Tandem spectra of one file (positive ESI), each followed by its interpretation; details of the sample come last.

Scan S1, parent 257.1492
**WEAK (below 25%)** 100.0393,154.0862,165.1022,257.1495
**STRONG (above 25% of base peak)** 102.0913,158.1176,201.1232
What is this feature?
Assigned ions: 201.1232 C9H17N2O3+, 165.1022 C9H13N2O+, 158.1176 C8H16NO2+, 102.0913 C5H12NO+. Ion formula C12H21N2O4+; adduct and structure open. (p = 1.00). It comes off at 150 s.

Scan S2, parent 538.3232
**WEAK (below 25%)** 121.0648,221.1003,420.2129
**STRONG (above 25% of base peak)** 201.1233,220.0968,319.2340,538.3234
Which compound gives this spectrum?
Peaks explained: 420.2129 C21H30N3O6+, 319.2340 C14H31N4O4+, 220.0968 C12H14NO3+. Level 3: related to the [M+H]+ ion of legonoxamine A, NCCCCCN(O)C(=O)CCC(=O)NCCCCCN(O)C(=O)CCC(=O)NCCCCCN(O)C(=O)Cc1ccccc1, with -C5H9NO (-99.0684 Da). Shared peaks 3, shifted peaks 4. Likely C26H43N5O7, observed as [M+H]+. The scaffold is a hypothesis. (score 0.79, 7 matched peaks). It comes off at 152 s.

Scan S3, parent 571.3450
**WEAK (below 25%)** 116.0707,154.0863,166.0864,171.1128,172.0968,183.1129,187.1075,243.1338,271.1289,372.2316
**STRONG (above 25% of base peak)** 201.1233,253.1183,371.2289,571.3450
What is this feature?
Fragments: 371.2289 C17H31N4O5+, 201.1233 C9H17N2O3+. Likely formula C26H46N6O8 ([M+H]+, ion C26H47N6O8+). (p = 0.97). It comes off at 155 s.

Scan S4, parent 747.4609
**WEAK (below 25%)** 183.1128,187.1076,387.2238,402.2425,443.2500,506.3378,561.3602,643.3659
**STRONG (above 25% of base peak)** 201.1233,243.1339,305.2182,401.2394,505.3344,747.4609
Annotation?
Likely formula C33H62N8O11 ([M+H]+, ion C33H63N8O11+). (p = 0.97). It comes off at 156 s.
Chance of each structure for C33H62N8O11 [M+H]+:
- CC(=O)NCCCCCN(O)C(=O)NCCCCCN(O)C(=O)CCC(=O)NCCCCCN(O)C(=O)CCC(=O)NCCCCCN(O)C(C)=O 10%
- CC(=O)N(O)CCCCCNC(=O)CCC(=O)N(O)CCCCCNC(=O)CCC(=O)N(O)CCCCCNC(=O)CCC(=O)N(O)CCCCN (in silico) 8%
- none of these 82%

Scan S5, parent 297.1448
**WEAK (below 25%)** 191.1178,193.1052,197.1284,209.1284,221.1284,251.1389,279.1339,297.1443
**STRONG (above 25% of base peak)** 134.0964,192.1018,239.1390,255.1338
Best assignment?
Main product ions: 255.1338 C12H19N2O4+, 239.1390 C12H19N2O3+, 192.1018 C11H14NO2+, 134.0964 C9H12N+. Likely formula C14H20N2O5 ([M+H]+, ion C14H21N2O5+). Likely class: Carboxylic acids and derivatives. (p = 0.98). It comes off at 158 s.
Chance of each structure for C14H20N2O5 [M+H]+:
- CC(=O)NC(CCCCn1cccc1C(=O)CO)C(=O)O (in silico) 11%
- CC(=O)NC(CCCCn1c(C=O)ccc1CO)C(=O)O (in silico) 3%
- none of these 86%

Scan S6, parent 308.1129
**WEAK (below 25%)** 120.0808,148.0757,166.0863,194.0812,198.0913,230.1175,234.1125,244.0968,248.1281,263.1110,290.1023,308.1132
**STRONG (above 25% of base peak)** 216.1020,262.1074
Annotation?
Fragments: 262.1074 C14H16NO4+, 244.0968 C14H14NO3+, 234.1125 C13H16NO3+, 216.1020 C13H14NO2+. Likely formula C15H17NO6 ([M+H]+, ion C15H18NO6+). (p = 0.92). It comes off at 161 s.

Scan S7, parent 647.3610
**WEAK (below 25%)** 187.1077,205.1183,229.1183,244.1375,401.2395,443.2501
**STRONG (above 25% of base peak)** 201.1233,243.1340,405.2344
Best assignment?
Assigned ions: 405.2344 C17H33N4O7+, 243.1340 C11H19N2O4+, 201.1233 C9H17N2O3+. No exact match. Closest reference: deferoxamine, CC(=O)N(O)CCCCCNC(=O)CCC(=O)N(O)CCCCCNC(=O)CCC(=O)N(O)CCCCCN ([M+H]+ 561.3606), shifted by +86.0004 (+C3H2O3). 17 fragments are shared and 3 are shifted. Ion C28H51N6O11+, neutral C28H50N6O11. The scaffold is a hypothesis. It comes off at 165 s.

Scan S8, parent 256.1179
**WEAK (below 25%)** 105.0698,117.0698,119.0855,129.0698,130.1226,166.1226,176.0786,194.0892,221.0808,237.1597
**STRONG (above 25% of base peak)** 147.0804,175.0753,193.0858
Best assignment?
Main product ions: 221.0808 C12H13O4+, 193.0858 C11H13O3+, 175.0753 C11H11O2+, 147.0804 C10H11O+, 129.0698 C10H9+, 119.0855 C9H11+. Likely formula C12H14O5 ([M+NH4]+, ion C12H18NO5+). Likely class: Phenylpropanoic acids. (p = 0.99). It comes off at 165 s.
Chance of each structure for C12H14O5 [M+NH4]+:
- CC(C(=O)O)c1ccc(CC(O)C(=O)O)cc1 (in silico) 7%
- O=CCCc1cc(C(O)C(=O)O)ccc1CO 3%
- none of these 90%

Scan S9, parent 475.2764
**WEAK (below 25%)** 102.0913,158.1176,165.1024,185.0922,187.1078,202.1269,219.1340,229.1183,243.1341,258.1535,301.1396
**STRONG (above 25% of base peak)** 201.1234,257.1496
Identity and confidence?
Assigned ions: 301.1396 C13H21N2O6+, 257.1496 C12H21N2O4+, 219.1340 C9H19N2O4+, 201.1234 C9H17N2O3+. Likely formula C21H38N4O8 ([M+H]+, ion C21H39N4O8+). (p = 0.93). It comes off at 166 s.
Chance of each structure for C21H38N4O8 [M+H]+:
- CCC(=O)N(O)CCCCCNC(=O)CCC(=O)N(O)CCCCCNC(=O)CCC(=O)O (in silico) 13%
- CCC(=O)NCCCCCN(O)C(=O)CCC(=O)NCCCCCN(O)C(=O)CCC(=O)O (in silico) 3%
- none of these 84%

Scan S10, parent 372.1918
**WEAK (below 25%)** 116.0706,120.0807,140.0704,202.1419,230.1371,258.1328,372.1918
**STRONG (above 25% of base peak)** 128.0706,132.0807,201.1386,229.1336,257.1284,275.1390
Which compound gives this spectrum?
Likely formula C20H25N3O4 ([M+H]+, ion C20H26N3O4+). (p = 0.97). It comes off at 167 s.

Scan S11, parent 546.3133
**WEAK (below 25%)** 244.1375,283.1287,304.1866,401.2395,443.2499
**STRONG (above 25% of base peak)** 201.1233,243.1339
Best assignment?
Fragment formulas: 304.1866 C13H26N3O5+, 243.1339 C11H19N2O4+, 201.1233 C9H17N2O3+. Likely formula C24H43N5O9 ([M+H]+, ion C24H44N5O9+). (p = 0.95). It comes off at 168 s.
Chance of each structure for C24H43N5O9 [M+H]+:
- CC(=O)N(O)CCCCCNC(=O)CCC(=O)N(O)CCCCCNC(=O)CCC(=O)N(O)CCCC=O (in silico) 16%
- CC(=O)N(O)CCCCCNC(=O)CCC(=O)N(O)CCCCCNC(=O)CCC(=O)NCCCC(=O)O (in silico) 4%
- none of these 80%

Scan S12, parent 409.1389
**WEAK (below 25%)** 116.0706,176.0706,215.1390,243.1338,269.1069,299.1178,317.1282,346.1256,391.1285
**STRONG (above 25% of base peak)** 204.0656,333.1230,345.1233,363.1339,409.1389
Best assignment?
Main product ions: 363.1339 C21H19N2O4+, 345.1233 C21H17N2O3+. Likely formula C22H20N2O6 ([M+H]+, ion C22H21N2O6+). (p = 0.94). It comes off at 169 s.

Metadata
Species: Streptomyces sp.
Mass spectrometer: Q Exactive
Material: culture extract
Medium: ISP-2 agar
Time: 14 days
Method: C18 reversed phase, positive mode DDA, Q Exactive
Extract: methanol
Data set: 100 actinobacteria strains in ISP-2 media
